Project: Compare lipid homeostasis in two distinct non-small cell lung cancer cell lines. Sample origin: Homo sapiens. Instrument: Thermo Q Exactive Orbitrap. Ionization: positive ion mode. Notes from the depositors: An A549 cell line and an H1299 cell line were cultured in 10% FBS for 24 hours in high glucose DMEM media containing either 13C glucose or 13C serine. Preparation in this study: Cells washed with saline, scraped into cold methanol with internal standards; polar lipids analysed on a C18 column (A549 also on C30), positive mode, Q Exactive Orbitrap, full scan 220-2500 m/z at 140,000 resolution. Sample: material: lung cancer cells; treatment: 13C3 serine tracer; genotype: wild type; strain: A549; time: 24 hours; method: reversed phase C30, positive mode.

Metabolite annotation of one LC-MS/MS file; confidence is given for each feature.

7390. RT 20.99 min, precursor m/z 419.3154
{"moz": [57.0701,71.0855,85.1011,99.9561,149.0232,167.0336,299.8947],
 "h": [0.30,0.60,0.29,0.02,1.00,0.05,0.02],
 "label": ["C4H9+","C5H11+","C6H13+","","C8H5O3+","C8H7O4+",""]}
-> Level 4: C26H42O4 | [M+H]+.

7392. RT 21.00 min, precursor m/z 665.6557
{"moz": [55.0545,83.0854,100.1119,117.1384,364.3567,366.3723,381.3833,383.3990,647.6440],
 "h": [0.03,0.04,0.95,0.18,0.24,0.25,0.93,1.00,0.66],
 "label": ["","C6H11+","C6H14N+","C6H17N2+","C24H46NO+","C24H48NO+","C24H49N2O+","C24H51N2O+","C42H83N2O2+ loss of H2O"]}
-> Likely formula C42H84N2O3 ([M+H]+, ion C42H85N2O3+). Class: Fatty Acyls.
Chance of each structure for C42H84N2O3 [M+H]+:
0.18 CCCCCCCCCCCCCCCCCC(=O)NCCCCCCNC(=O)CCCCCCCCCCC(O)CCCCCC (in silico)
0.03 CCCCCCCCCCCCCCCCCC(=O)NCCCCCCNC(=O)CC(O)CCCCCCCCCCCCCCC (in silico)
0.79 something else

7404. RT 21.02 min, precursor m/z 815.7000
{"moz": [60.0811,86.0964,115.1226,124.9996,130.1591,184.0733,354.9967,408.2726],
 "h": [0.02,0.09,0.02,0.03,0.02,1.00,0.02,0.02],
 "label": ["","C5H12N+","","","","C5H15NO4P+","",""]}
-> Lipid: SM 42:1;O2 (C47H95N2O6P, [M+H]+).

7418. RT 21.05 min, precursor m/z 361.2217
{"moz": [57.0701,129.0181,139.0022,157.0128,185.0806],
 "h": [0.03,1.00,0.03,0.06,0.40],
 "label": ["C4H9+ from *CCCC","C5H5O4+","","C6H5O5+","C9H13O4+"]}
-> [M+H]+ of Tributyl citrate (C18H32O7); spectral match. CCCCOC(=O)CC(O)(CC(=O)OCCCC)C(=O)OCCCC

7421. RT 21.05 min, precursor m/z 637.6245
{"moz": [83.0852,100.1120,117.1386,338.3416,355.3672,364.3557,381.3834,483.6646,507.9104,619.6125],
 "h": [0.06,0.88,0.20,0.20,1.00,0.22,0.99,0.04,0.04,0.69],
 "label": ["C6H11+","C6H14N+","C6H17N2+","C22H44NO+","C22H47N2O+","C24H46NO+","C24H49N2O+","","","C40H79N2O2+ loss of H2O"]}
-> Likely formula C40H80N2O3 ([M+H]+, ion C40H81N2O3+). Class: Fatty Acyls.
